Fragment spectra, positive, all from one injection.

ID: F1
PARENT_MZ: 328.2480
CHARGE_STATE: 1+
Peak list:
    81.070/56
    95.086/66
    98.061/30
    99.081/43
    123.081/68
    135.117/30 "C10H15+ (loss of C8H19NO4)"
    140.107/291 "C8H14NO+ (loss of C10H20O3)"
    141.091/50
    158.118/999 "C8H16NO2+ (loss of C10H18O2)"
    176.128/414 "C8H18NO3+ (loss of C10H16O)"
    310.237/116 "C18H32NO3+ (loss of H2O)"
    328.248/296 "precursor"
//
[M+H]+ of C18H33NO4; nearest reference CC(C)CC1NC(=O)CCCCCCCC(C)OC(=O)CC1O, or a close isomer. Observed at 9.1 min.

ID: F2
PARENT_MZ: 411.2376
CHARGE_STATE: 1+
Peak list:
    83.050/40 "C5H7O+"
    93.070/48 "C7H9+"
    95.086/50 "C7H11+"
    97.065/53 "C6H9O+"
    105.070/42 "C8H9+"
    107.086/41 "C8H11+"
    109.065/44 "C7H9O+"
    109.102/53 "C8H13+"
    115.076/57 "C6H11O2+"
    119.086/45 "C9H11+"
    121.101/64
    123.081/100
    125.060/190 "C7H9O2+"
    133.101/43
    137.096/38
    139.075/36
    143.070/70 "C7H11O3+"
    145.101/42 "C11H13+"
    149.060/86 "C9H9O2+"
    157.101/56 "C12H13+"
    163.076/39
    163.112/306 "C11H15O+"
    181.122/999 "C11H17O2+"
    191.070/48 "C11H11O3+"
    245.117/34
    257.129/45
    269.153/39
    273.112/51
    283.168/46
    287.164/43
    301.180/35
    311.164/64 "C20H23O3+ (loss of C2H12O4)"
    329.175/127 "C20H25O4+ (loss of C2H10O3)"
    347.185/68 "C20H27O5+ (loss of C2H8O2)"
    361.201/116 "C21H29O5+ (loss of CH6O2)"
    379.213/36
//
Likely formula C22H34O7 ([M+H]+, ion C22H35O7+). Observed at 9.0 min.

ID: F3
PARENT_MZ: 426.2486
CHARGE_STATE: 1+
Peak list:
    95.050/177 "C6H7O+"
    107.086/87 "C8H11+"
    115.076/107 "C6H11O2+"
    121.101/75
    136.088/125 "C9H12O+•"
    143.070/134 "C7H11O3+"
    149.060/110 "C9H9O2+"
    149.096/78 "C10H13O+"
    181.122/87 "C11H17O2+"
    191.070/95 "C11H11O3+"
    217.122/77 "C14H17O2+"
    219.101/78 "C13H15O3+"
    227.107/69 "C15H15O2+ (loss of C7H21NO5)"
    229.086/332 "C14H13O3+ (loss of C8H23NO4)"
    241.122/78
    243.101/72
    243.138/89
    245.117/230
    257.154/88
    259.133/240
    261.148/95 "C16H21O3+ (loss of C6H15NO4)"
    267.138/178
    271.096/69
    281.153/83 "C19H21O2+ (loss of C3H15NO5)"
    285.148/321
    287.128/686
    299.163/137
    303.123/109
    303.159/534
    309.148/72 "C20H21O3+ (loss of C2H15NO4)"
    317.175/94 "C19H25O4+ (loss of C3H11NO3)"
    319.154/100
    327.159/210 "C20H23O4+ (loss of C2H13NO3)"
    345.170/999 "C20H25O5+ (loss of C2H11NO2)"
    359.185/206 "C21H27O5+ (loss of CH9NO2)"
    377.196/306 "C21H29O6+ (loss of CH7NO)"
//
Likely formula C22H32O7 ([M+NH4]+, ion C22H36NO7+). Observed at 9.0 min.

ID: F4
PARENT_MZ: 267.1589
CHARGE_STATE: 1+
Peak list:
    81.071/483 "C6H9+ (loss of C9H14O4)"
    85.029/460 "C4H5O2+ (loss of C11H18O2)"
    93.070/340 "C7H9+ (loss of C8H14O4)"
    95.050/320 "C6H7O+ (loss of C9H16O3)"
    95.086/699 "C7H11+ (loss of C8H12O4)"
    97.065/271 "C6H9O+ (loss of C9H14O3)"
    105.070/299 "C8H9+ (loss of C7H14O4)"
    107.086/554 "C8H11+ (loss of C7H12O4)"
    109.065/456 "C7H9O+ (loss of C8H14O3)"
    109.102/769 "C8H13+ (loss of C7H10O4)"
    111.044/280 "C6H7O2+ (loss of C9H16O2)"
    119.086/589 "C9H11+ (loss of C6H12O4)"
    121.065/369 "C8H9O+ (loss of C7H14O3)"
    121.101/586
    123.081/999
    123.117/709 "C9H15+ (loss of C6H8O4)"
    133.101/612
    135.080/262 "C9H11O+ (loss of C6H12O3)"
    135.117/364 "C10H15+ (loss of C5H8O4)"
    137.096/250 "C9H13O+ (loss of C6H10O3)"
    147.117/481 "C11H15+ (loss of C4H8O4)"
    149.096/293 "C10H13O+ (loss of C5H10O3)"
    149.132/274 "C11H17+ (loss of C4H6O4)"
    161.132/349 "C12H17+ (loss of C3H6O4)"
    169.086/322 "C9H13O3+ (loss of C6H10O)"
    171.117/245 "C13H15+ (loss of C2H8O4)"
    175.112/585 "C12H15O+ (loss of C3H8O3)"
    189.127/656 "C13H17O+ (loss of C2H6O3)"
    203.107/362 "C13H15O2+ (loss of C2H8O2)"
    207.138/717 "C13H19O2+ (loss of C2H4O2)"
    209.117/257 "C12H17O3+ (loss of C3H6O)"
    217.122/448 "C14H17O2+ (loss of CH6O2)"
    235.133/847 "C14H19O3+ (loss of CH4O)"
    249.149/617 "C15H21O3+ (loss of H2O)"
    249.185/413
    267.159/642 "precursor"
//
The ion is C15H23O4+. Observed at 9.0 min.

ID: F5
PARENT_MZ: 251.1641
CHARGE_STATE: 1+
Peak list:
    81.071/245 "C6H9+ (loss of C9H14O3)"
    93.070/233 "C7H9+ (loss of C8H14O3)"
    95.050/260 "C6H7O+ (loss of C9H16O2)"
    95.086/362 "C7H11+ (loss of C8H12O3)"
    105.070/180 "C8H9+ (loss of C7H14O3)"
    107.086/491 "C8H11+ (loss of C7H12O3)"
    109.065/292 "C7H9O+ (loss of C8H14O2)"
    109.102/338 "C8H13+ (loss of C7H10O3)"
    115.076/246
    119.086/259 "C9H11+ (loss of C6H12O3)"
    121.065/149 "C8H9O+ (loss of C7H14O2)"
    121.101/426
    123.081/409
    131.086/320 "C10H11+ (loss of C5H12O3)"
    133.101/456
    135.081/325 "C9H11O+ (loss of C6H12O2)"
    135.117/266 "C10H15+ (loss of C5H8O3)"
    137.096/332 "C9H13O+ (loss of C6H10O2)"
    145.101/332 "C11H13+ (loss of C4H10O3)"
    147.117/182 "C11H15+ (loss of C4H8O3)"
    149.096/806 "C10H13O+ (loss of C5H10O2)"
    149.133/186 "C11H17+ (loss of C4H6O3)"
    159.080/302
    159.117/252 "C12H15+ (loss of C3H8O3)"
    163.112/278 "C11H15O+ (loss of C4H8O2)"
    173.096/336 "C12H13O+ (loss of C3H10O2)"
    173.132/496 "C13H17+ (loss of C2H6O3)"
    177.091/261 "C11H13O2+ (loss of C4H10O)"
    177.127/265 "C12H17O+ (loss of C3H6O2)"
    191.107/434 "C12H15O2+ (loss of C3H8O)"
    191.143/844 "C13H19O+ (loss of C2H4O2)"
    201.091/192
    219.103/182
    219.138/570 "C14H19O2+ (loss of CH4O)"
    233.154/330 "C15H21O2+ (loss of H2O)"
    251.165/999 "precursor"
//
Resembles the [M+H-H2O]+ spectrum of artemisinin (CC1CCC2C(C)C(=O)OC3OC4(C)CCC1C32OO4, m/z 265.1434); the precursor differs by +H2 -O. That gives C15H23O3+. The formula is firmer than the structure. Observed at 9.0 min.

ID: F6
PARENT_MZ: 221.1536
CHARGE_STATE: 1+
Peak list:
    91.055/205 "C7H7+ (loss of C7H14O2)"
    93.070/170 "C7H9+ (loss of C7H12O2)"
    95.050/104 "C6H7O+ (loss of C8H14O)"
    95.086/182 "C7H11+ (loss of C7H10O2)"
    97.065/111 "C6H9O+ (loss of C8H12O)"
    105.070/372 "C8H9+ (loss of C6H12O2)"
    107.086/202 "C8H11+ (loss of C6H10O2)"
    109.065/240 "C7H9O+ (loss of C7H12O)"
    109.101/168 "C8H13+ (loss of C6H8O2)"
    119.086/554 "C9H11+ (loss of C5H10O2)"
    121.101/267
    123.081/428
    125.060/119 "C7H9O2+ (loss of C7H12)"
    131.086/303 "C10H11+ (loss of C4H10O2)"
    133.065/179 "C9H9O+ (loss of C5H12O)"
    133.101/469
    137.096/162 "C9H13O+ (loss of C5H8O)"
    139.075/175 "C8H11O2+ (loss of C6H10)"
    143.086/180 "C11H11+ (loss of C3H10O2)"
    145.101/209 "C11H13+ (loss of C3H8O2)"
    147.081/467 "C10H11O+ (loss of C4H10O)"
    147.117/462 "C11H15+ (loss of C3H6O2)"
    161.096/571 "C11H13O+ (loss of C3H8O)"
    161.108/107
    161.133/776 "C12H17+ (loss of C2H4O2)"
    163.112/702 "C11H15O+ (loss of C3H6O)"
    165.091/999 "C10H13O2+ (loss of C4H8)"
    171.117/241 "C13H15+ (loss of CH6O2)"
    175.112/244 "C12H15O+ (loss of C2H6O)"
    175.148/143 "C13H19+ (loss of CH2O2)"
    179.143/245 "C12H19O+ (loss of C2H2O)"
    189.091/328
    189.127/747 "C13H17O+ (loss of CH4O)"
    203.107/204
    203.143/195 "C14H19O+ (loss of H2O)"
    221.153/903 "precursor"
//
The ion is C14H21O2+. Observed at 9.0 min.

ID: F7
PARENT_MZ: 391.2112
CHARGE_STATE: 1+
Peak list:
    115.076/71 "C6H11O2+"
    133.101/36
    135.080/39
    143.070/51 "C7H11O3+"
    149.023/254 "C8H5O3+"
    149.096/63 "C10H13O+"
    161.096/73 "C11H13O+"
    173.096/999 "C12H13O+"
    173.132/36
    197.096/32
    201.091/37
    223.096/36
    239.143/32
    281.153/94 "C19H21O2+ (loss of C3H10O4)"
    285.149/35
    299.164/196 "C19H23O3+ (loss of C3H8O3)"
    309.148/85 "C20H21O3+ (loss of C2H10O3)"
    327.159/128 "C20H23O4+ (loss of C2H8O2)"
    391.208/116 "precursor"
//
Likely formula C22H30O6 ([M+H]+, ion C22H31O6+). Observed at 9.0 min.

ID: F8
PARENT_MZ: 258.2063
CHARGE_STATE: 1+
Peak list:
    81.070/105 "C6H9+ (loss of C8H19NO3)"
    83.086/72 "C6H11+ (loss of C8H17NO3)"
    93.070/45 "C7H9+ (loss of C7H19NO3)"
    95.086/92 "C7H11+ (loss of C7H17NO3)"
    97.065/31
    97.102/53 "C7H13+ (loss of C7H15NO3)"
    107.086/85 "C8H11+ (loss of C6H17NO3)"
    111.081/32
    121.101/85
    162.136/67
    163.148/218 "C12H19+ (loss of C2H9NO3)"
    173.133/86 "C13H17+ (loss of CH11NO3)"
    180.147/99
    180.175/244 "C12H22N+ (loss of C2H6O3)"
    181.159/102 "C12H21O+ (loss of C2H7NO2)"
    198.185/39
    208.141/86
    208.170/98 "C13H22NO+ (loss of CH6O2)"
    226.180/999 "C13H24NO2+ (loss of CH4O)"
//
Likely formula C14H27NO3 ([M+H]+, ion C14H28NO3+). Likely class: Fatty Acyls. Observed at 9.1 min.
Possible structures for C14H27NO3 [M+H]+ (probability): COC(=O)CCCCCCCCCCCC(N)=O (in silico) 0.09; 14-amino-14-oxotetradecanoic acid, NC(=O)CCCCCCCCCCCCC(=O)O (in silico) 0.03; none of these 0.88

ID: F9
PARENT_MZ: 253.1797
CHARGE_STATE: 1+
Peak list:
    81.070/414 "C6H9+ (loss of C9H16O3)"
    83.086/302 "C6H11+ (loss of C9H14O3)"
    85.065/244 "C5H9O+ (loss of C10H16O2)"
    93.070/276 "C7H9+ (loss of C8H16O3)"
    95.086/642 "C7H11+ (loss of C8H14O3)"
    105.070/255 "C8H9+ (loss of C7H16O3)"
    107.086/748 "C8H11+ (loss of C7H14O3)"
    109.065/244 "C7H9O+ (loss of C8H16O2)"
    109.102/999 "C8H13+ (loss of C7H12O3)"
    111.081/260 "C7H11O+ (loss of C8H14O2)"
    113.060/401 "C6H9O2+ (loss of C9H16O)"
    119.086/801 "C9H11+ (loss of C6H14O3)"
    121.101/760
    123.081/501
    123.117/637 "C9H15+ (loss of C6H10O3)"
    125.096/624 "C8H13O+ (loss of C7H12O2)"
    133.101/565
    135.117/320 "C10H15+ (loss of C5H10O3)"
    137.096/673 "C9H13O+ (loss of C6H12O2)"
    147.117/336 "C11H15+ (loss of C4H10O3)"
    149.133/264 "C11H17+ (loss of C4H8O3)"
    155.107/383 "C9H15O2+ (loss of C6H10O)"
    159.117/368 "C12H15+ (loss of C3H10O3)"
    161.096/211
    161.132/261 "C12H17+ (loss of C3H8O3)"
    175.112/312 "C12H15O+ (loss of C3H10O2)"
    175.148/554 "C13H19+ (loss of C2H6O3)"
    177.127/535 "C12H17O+ (loss of C3H8O2)"
    189.164/294 "C14H21+ (loss of CH2O2 + H2O)"
    193.122/266 "C12H17O2+ (loss of C3H8O)"
    193.159/681 "C13H21O+ (loss of C2H4O2)"
    207.138/347 "C13H19O2+ (loss of C2H6O)"
    217.159/432 "C15H21O+ (loss of 2 H2O)"
    235.133/311
    235.169/555 "C15H23O2+ (loss of H2O)"
    253.180/288 "precursor"
//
Likely formula C15H24O3 ([M+H]+, ion C15H25O3+). Observed at 9.0 min.

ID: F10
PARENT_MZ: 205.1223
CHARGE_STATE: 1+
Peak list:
    81.071/57 "C6H9+ (loss of C7H8O2)"
    83.050/42 "C5H7O+ (loss of C8H10O)"
    85.029/41 "C4H5O2+ (loss of C9H12)"
    91.055/69 "C7H7+ (loss of C6H10O2)"
    93.070/87 "C7H9+ (loss of C6H8O2)"
    105.070/106 "C8H9+ (loss of C5H8O2)"
    107.086/148 "C8H11+ (loss of C5H6O2)"
    109.065/75 "C7H9O+ (loss of C6H8O)"
    117.070/161 "C9H9+ (loss of C4H8O2)"
    119.086/129 "C9H11+ (loss of C4H6O2)"
    121.065/51 "C8H9O+ (loss of C5H8O)"
    121.101/210
    123.044/63 "C7H7O2+ (loss of C6H10)"
    123.081/68
    131.049/58 "C9H7O+ (loss of C4H10O)"
    131.086/157 "C10H11+ (loss of C3H6O2)"
    133.101/82
    135.080/87 "C9H11O+ (loss of C4H6O)"
    135.117/70 "C10H15+ (loss of C3H2O2)"
    145.065/193 "C10H9O+ (loss of C3H8O)"
    145.101/279 "C11H13+ (loss of C2H4O2)"
    147.080/48 "C10H11O+ (loss of C3H6O)"
    147.117/50 "C11H15+ (loss of C2H2O2)"
    149.023/43
    149.060/67 "C9H9O2+ (loss of C4H8)"
    149.096/104 "C10H13O+ (loss of C3H4O)"
    149.133/255 "C11H17+ (loss of C2O2)"
    159.117/353 "C12H15+ (loss of CH2O2)"
    161.096/65 "C11H13O+ (loss of C2H4O)"
    161.133/49 "C12H17+ (loss of CO2)"
    163.076/43 "C10H11O2+ (loss of C3H6)"
    163.112/164 "C11H15O+ (loss of C2H2O)"
    173.059/69
    177.127/753 "C12H17O+ (loss of CO)"
    187.112/204 "C13H15O+ (loss of H2O)"
    205.122/999 "precursor"
//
The ion is C13H17O2+. Observed at 9.0 min.

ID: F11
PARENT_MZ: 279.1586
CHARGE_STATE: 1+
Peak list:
    81.070/62
    93.070/64 "C7H9+ (loss of C9H14O4)"
    95.086/100 "C7H11+ (loss of C9H12O4)"
    105.070/76 "C8H9+ (loss of C8H14O4)"
    107.086/84 "C8H11+ (loss of C8H12O4)"
    109.065/58 "C7H9O+ (loss of C9H14O3)"
    109.102/90 "C8H13+ (loss of C8H10O4)"
    119.086/101 "C9H11+ (loss of C7H12O4)"
    121.065/70 "C8H9O+ (loss of C8H14O3)"
    121.101/86
    123.081/143
    129.055/95
    131.086/96 "C10H11+ (loss of C6H12O4)"
    133.101/75
    135.081/60 "C9H11O+ (loss of C7H12O3)"
    135.117/61 "C10H15+ (loss of C6H8O4)"
    137.096/55 "C9H13O+ (loss of C7H10O3)"
    145.101/98 "C11H13+ (loss of C5H10O4)"
    149.096/69 "C10H13O+ (loss of C6H10O3)"
    159.081/57 "C11H11O+ (loss of C5H12O3)"
    159.117/426 "C12H15+ (loss of C4H8O4)"
    161.096/64 "C11H13O+ (loss of C5H10O3)"
    163.112/178 "C11H15O+ (loss of C5H8O3)"
    173.096/54 "C12H13O+ (loss of C4H10O3)"
    173.132/58 "C13H17+ (loss of C3H6O4)"
    177.091/64
    187.112/217 "C13H15O+ (loss of C3H8O3)"
    201.127/110 "C14H17O+ (loss of C2H6O3)"
    205.122/60 "C13H17O2+ (loss of C3H6O2)"
    219.057/58
    219.138/286 "C14H19O2+ (loss of C2H4O2)"
    229.123/80 "C15H17O2+ (loss of CH6O2)"
    247.133/240 "C15H19O3+ (loss of CH4O)"
    261.149/61 "C16H21O3+ (loss of H2O)"
    261.185/52
    279.157/999 "precursor"
//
Level 3: related to the [M+H]+ ion of 3a-hydroxy-3,5a,9-trimethyl-3,4,5,6,7,9b-hexahydrobenzo[g][1]benzofuran-2,8-dione, CC1=C2C3OC(=O)C(C)C3(O)CCC2(C)CCC1=O, with +CH2 (+14.0157 Da). Ion C16H23O4+, neutral C16H22O4. The link is tentative. Observed at 9.0 min.

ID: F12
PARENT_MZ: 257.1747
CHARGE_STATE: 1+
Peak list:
    81.070/85 "C6H9+ (loss of C8H16O4)"
    83.086/47 "C6H11+ (loss of C8H14O4)"
    93.070/57 "C7H9+ (loss of C7H16O4)"
    95.086/149 "C7H11+ (loss of C7H14O4)"
    97.065/47 "C6H9O+ (loss of C8H16O3)"
    105.070/87 "C8H9+ (loss of C6H16O4)"
    107.086/108 "C8H11+ (loss of C6H14O4)"
    109.065/79 "C7H9O+ (loss of C7H16O3)"
    109.101/149 "C8H13+ (loss of C6H12O4)"
    111.081/49 "C7H11O+ (loss of C7H14O3)"
    113.060/176 "C6H9O2+ (loss of C8H16O2)"
    119.086/168 "C9H11+ (loss of C5H14O4)"
    121.101/320
    123.081/81
    123.117/132 "C9H15+ (loss of C5H10O4)"
    129.091/41 "C7H13O2+ (loss of C7H12O2)"
    133.101/67
    135.117/43 "C10H15+ (loss of C4H10O4)"
    137.096/142 "C9H13O+ (loss of C5H12O3)"
    137.132/106 "C10H17+ (loss of C4H8O4)"
    141.091/51 "C8H13O2+ (loss of C6H12O2)"
    147.081/53
    147.117/57 "C11H15+ (loss of C3H10O4)"
    151.148/87 "C11H19+ (loss of C3H6O4)"
    161.132/593 "C12H17+ (loss of C2H8O4)"
    163.112/34
    165.091/122
    165.128/33
    179.143/999 "C12H19O+ (loss of C2H6O3)"
    189.127/139 "C13H17O+ (loss of CH8O3)"
    197.154/166 "C12H21O2+ (loss of C2H4O2)"
    207.138/716 "C13H19O2+ (loss of CH6O2)"
    211.169/39
    225.148/46 "C13H21O3+ (loss of CH4O)"
    239.163/65
    243.159/182 "C13H23O4+ (loss of CH2)"
//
The ion is C14H25O4+. Observed at 9.0 min.

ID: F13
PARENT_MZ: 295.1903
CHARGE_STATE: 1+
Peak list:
    79.055/284 "C6H7+"
    81.071/426 "C6H9+"
    93.070/338 "C7H9+"
    95.086/627 "C7H11+"
    97.065/826 "C6H9O+ (loss of C11H18O3)"
    99.044/253 "C5H7O2+ (loss of C12H20O2)"
    99.081/270 "C6H11O+ (loss of C11H16O3)"
    105.070/262 "C8H9+ (loss of C9H18O4)"
    107.086/575 "C8H11+ (loss of C9H16O4)"
    109.065/459 "C7H9O+ (loss of C10H18O3)"
    109.102/862 "C8H13+ (loss of C9H14O4)"
    111.044/265 "C6H7O2+ (loss of C11H20O2)"
    111.081/302 "C7H11O+ (loss of C10H16O3)"
    119.086/501 "C9H11+ (loss of C8H16O4)"
    121.101/588
    123.081/999
    123.117/366 "C9H15+ (loss of C8H12O4)"
    125.096/335 "C8H13O+ (loss of C9H14O3)"
    133.101/419
    135.117/349 "C10H15+ (loss of C7H12O4)"
    137.060/801 "C8H9O2+ (loss of C9H18O2)"
    137.096/544 "C9H13O+ (loss of C8H14O3)"
    147.117/315 "C11H15+ (loss of C6H12O4)"
    149.096/272 "C10H13O+ (loss of C7H14O3)"
    149.132/562 "C11H17+ (loss of C6H10O4)"
    159.117/302 "C12H15+ (loss of C5H12O4)"
    161.096/266 "C11H13O+ (loss of C6H14O3)"
    161.133/264 "C12H17+ (loss of C5H10O4)"
    163.112/236 "C11H15O+ (loss of C6H12O3)"
    169.086/241 "C9H13O3+ (loss of C8H14O)"
    175.112/290 "C12H15O+ (loss of C5H12O3)"
    187.097/303 "C9H15O4+ (loss of C8H12)"
    217.158/244 "C15H21O+ (loss of C2H6O3)"
    259.169/242 "C17H23O2+ (loss of 2 H2O)"
    277.180/620 "C17H25O3+ (loss of H2O)"
    295.189/869 "precursor"
//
The ion is C17H27O4+. Observed at 9.0 min.

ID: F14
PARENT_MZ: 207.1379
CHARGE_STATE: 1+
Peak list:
    81.070/108 "C6H9+ (loss of C7H10O2)"
    85.029/475 "C4H5O2+ (loss of C9H14)"
    91.055/132 "C7H7+ (loss of C6H12O2)"
    93.070/102 "C7H9+ (loss of C6H10O2)"
    95.086/149 "C7H11+ (loss of C6H8O2)"
    105.070/254 "C8H9+ (loss of C5H10O2)"
    107.086/138 "C8H11+ (loss of C5H8O2)"
    109.065/115 "C7H9O+ (loss of C6H10O)"
    109.102/121 "C8H13+ (loss of C5H6O2)"
    111.044/114 "C6H7O2+ (loss of C7H12)"
    119.086/426 "C9H11+ (loss of C4H8O2)"
    121.101/203
    123.081/148
    123.117/325 "C9H15+ (loss of C4H4O2)"
    133.065/83 "C9H9O+ (loss of C4H10O)"
    133.101/305
    137.096/180 "C9H13O+ (loss of C4H6O)"
    143.086/81 "C11H11+ (loss of C2H8O2)"
    145.101/80 "C11H13+ (loss of C2H6O2)"
    147.081/308 "C10H11O+ (loss of C3H8O)"
    147.117/316 "C11H15+ (loss of C2H4O2)"
    149.096/212 "C10H13O+ (loss of C3H6O)"
    151.075/128 "C9H11O2+ (loss of C4H8)"
    156.093/63 "C12H12+•"
    161.096/230 "C11H13O+ (loss of C2H6O)"
    161.132/343 "C12H17+ (loss of CH2O2)"
    163.112/136 "C11H15O+ (loss of C2H4O)"
    165.091/84 "C10H13O2+ (loss of C3H6)"
    165.127/86 "C11H17O+ (loss of C2H2O)"
    171.117/130 "C13H15+ (loss of 2 H2O)"
    175.075/125
    175.112/66 "C12H15O+ (loss of CH4O)"
    179.143/232 "C12H19O+ (loss of CO)"
    189.091/260
    189.127/274 "C13H17O+ (loss of H2O)"
    207.138/999 "precursor"
//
The ion is C13H19O2+. Observed at 9.0 min.

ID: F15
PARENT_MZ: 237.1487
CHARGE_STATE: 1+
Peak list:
    81.070/111 "C6H9+ (loss of C8H12O3)"
    93.070/135 "C7H9+ (loss of C7H12O3)"
    95.086/240 "C7H11+ (loss of C7H10O3)"
    105.070/110 "C8H9+ (loss of C6H12O3)"
    107.086/278 "C8H11+ (loss of C6H10O3)"
    109.065/108 "C7H9O+ (loss of C7H12O2)"
    109.102/183 "C8H13+ (loss of C6H8O3)"
    117.070/98 "C9H9+ (loss of C5H12O3)"
    119.086/163 "C9H11+ (loss of C5H10O3)"
    121.101/263
    123.081/186
    131.086/112 "C10H11+ (loss of C4H10O3)"
    133.101/154
    135.080/134 "C9H11O+ (loss of C5H10O2)"
    135.117/173 "C10H15+ (loss of C4H6O3)"
    137.096/100 "C9H13O+ (loss of C5H8O2)"
    145.101/177 "C11H13+ (loss of C3H8O3)"
    149.096/122 "C10H13O+ (loss of C4H8O2)"
    149.132/151 "C11H17+ (loss of C3H4O3)"
    159.117/682 "C12H15+ (loss of C2H6O3)"
    161.096/103 "C11H13O+ (loss of C3H8O2)"
    161.133/106 "C12H17+ (loss of C2H4O3)"
    163.075/91 "C10H11O2+ (loss of C4H10O)"
    163.112/402 "C11H15O+ (loss of C3H6O2)"
    169.068/98
    177.092/104
    177.127/999 "C12H17O+ (loss of C2H4O2)"
    179.107/126 "C11H15O2+ (loss of C3H6O)"
    187.112/101 "C13H15O+ (loss of CH6O2)"
    191.107/918 "C12H15O2+ (loss of C2H6O)"
    191.143/90 "C13H19O+ (loss of CH2O2)"
    205.086/102
    205.122/722 "C13H17O2+ (loss of CH4O)"
    219.138/199 "C14H19O2+ (loss of H2O)"
    223.133/247 "C13H19O3+ (loss of CH2)"
    237.148/826 "precursor"
//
Likely formula C14H20O3 ([M+H]+, ion C14H21O3+). Observed at 9.0 min.

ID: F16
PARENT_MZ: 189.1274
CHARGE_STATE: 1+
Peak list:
    79.055/19 "C6H7+ (loss of C7H10O)"
    81.071/24 "C6H9+ (loss of C7H8O)"
    83.050/21 "C5H7O+ (loss of C8H10)"
    91.055/41 "C7H7+ (loss of C6H10O)"
    93.070/27 "C7H9+ (loss of C6H8O)"
    95.050/17 "C6H7O+ (loss of C7H10)"
    95.086/19 "C7H11+ (loss of C6H6O)"
    97.065/13 "C6H9O+ (loss of C7H8)"
    105.070/81 "C8H9+ (loss of C5H8O)"
    107.086/43 "C8H11+ (loss of C5H6O)"
    109.065/12 "C7H9O+ (loss of C6H8)"
    117.070/19 "C9H9+ (loss of C4H8O)"
    119.086/158 "C9H11+ (loss of C4H6O)"
    121.065/14 "C8H9O+ (loss of C5H8)"
    121.101/14
    128.062/26 "C10H8+•"
    129.070/31 "C10H9+ (loss of C3H8O)"
    131.086/46 "C10H11+ (loss of C3H6O)"
    133.065/26 "C9H9O+ (loss of C4H8)"
    133.101/156
    135.080/14 "C9H11O+ (loss of C4H6)"
    143.086/60 "C11H11+ (loss of C2H6O)"
    144.093/13
    145.101/62 "C11H13+ (loss of C2H4O)"
    147.081/113 "C10H11O+ (loss of C3H6)"
    147.117/99 "C11H15+ (loss of C2H2O)"
    156.093/81 "C12H12+•"
    159.080/32 "C11H11O+ (loss of C2H6)"
    159.117/36 "C12H15+ (loss of CH2O)"
    160.088/20 "C11H12O+•"
    161.096/72 "C11H13O+ (loss of C2H4)"
    161.132/84 "C12H17+ (loss of CO)"
    171.117/145 "C13H15+ (loss of H2O)"
    174.104/185 "C12H14O+•"
    187.112/21
    189.127/999 "precursor"
//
The ion is C13H17O+. Observed at 9.0 min.

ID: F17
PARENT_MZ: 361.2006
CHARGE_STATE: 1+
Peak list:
    79.055/88 "C6H7+"
    81.070/142 "C6H9+"
    91.055/115 "C7H7+"
    93.070/152 "C7H9+"
    95.086/156 "C7H11+"
    97.065/92 "C6H9O+"
    105.070/126 "C8H9+"
    107.086/168 "C8H11+"
    109.065/116 "C7H9O+"
    109.102/142 "C8H13+"
    119.086/157 "C9H11+"
    121.065/85 "C8H9O+"
    121.101/175
    123.081/115
    131.086/125 "C10H11+"
    133.101/137
    135.081/91 "C9H11O+"
    145.101/174 "C11H13+"
    147.117/90 "C11H15+"
    149.096/104 "C10H13O+"
    157.101/210 "C12H13+"
    159.117/92 "C12H15+"
    171.117/85 "C13H15+ (loss of C8H14O5)"
    173.133/103 "C13H17+ (loss of C8H12O5)"
    185.096/89 "C13H13O+ (loss of C8H16O4)"
    265.159/106 "C19H21O+ (loss of C2H8O4)"
    269.154/484 "C18H21O2+ (loss of C3H8O3)"
    273.113/99 "C16H17O4+ (loss of C5H12O)"
    283.169/197 "C19H23O2+ (loss of C2H6O3)"
    287.164/462 "C18H23O3+ (loss of C3H6O2)"
    293.154/114 "C20H21O2+ (loss of CH8O3)"
    301.180/115 "C19H25O3+ (loss of C2H4O2)"
    311.164/331 "C20H23O3+ (loss of CH6O2)"
    329.175/999 "C20H25O4+ (loss of CH4O)"
    343.191/106 "C21H27O4+ (loss of H2O)"
    361.200/763 "precursor"
//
The ion is C21H29O5+. Observed at 9.0 min.

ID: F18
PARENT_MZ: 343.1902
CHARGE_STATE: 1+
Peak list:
    81.070/112 "C6H9+"
    91.055/75 "C7H7+"
    93.070/108 "C7H9+"
    95.086/146 "C7H11+"
    97.065/79 "C6H9O+"
    105.070/77 "C8H9+"
    107.086/129 "C8H11+"
    109.065/79 "C7H9O+"
    109.101/120 "C8H13+"
    111.081/66 "C7H11O+"
    115.075/67 "C6H11O2+"
    119.086/153 "C9H11+"
    121.065/65 "C8H9O+"
    121.101/119
    123.081/102
    123.117/65 "C9H15+"
    131.086/85 "C10H11+"
    133.101/120
    135.081/82 "C9H11O+"
    135.117/65 "C10H15+"
    143.086/65 "C11H11+"
    145.101/153 "C11H13+ (loss of C10H14O4)"
    147.117/67 "C11H15+ (loss of C10H12O4)"
    149.060/83 "C9H9O2+ (loss of C12H18O2)"
    157.101/133 "C12H13+ (loss of C9H14O4)"
    159.117/74 "C12H15+ (loss of C9H12O4)"
    163.075/73 "C10H11O2+ (loss of C11H16O2)"
    183.117/66 "C14H15+ (loss of C7H12O4)"
    223.149/81 "C17H19+ (loss of C4H8O4)"
    243.138/77 "C16H19O2+ (loss of C5H8O2)"
    265.159/188 "C19H21O+ (loss of C2H6O3)"
    269.154/970 "C18H21O2+ (loss of C3H6O2)"
    283.169/95 "C19H23O2+ (loss of C2H4O2)"
    293.151/152
    311.164/999 "C20H23O3+ (loss of CH4O)"
    343.189/340 "precursor"
//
The ion is C21H27O4+. Observed at 9.1 min.

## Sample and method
Source given for the study: environmental samples
Mass spectrometer: Q Exactive
Sample metadata: material: seawater dissolved organic matter; method: positive mode; extract: PPL solid-phase extraction
Data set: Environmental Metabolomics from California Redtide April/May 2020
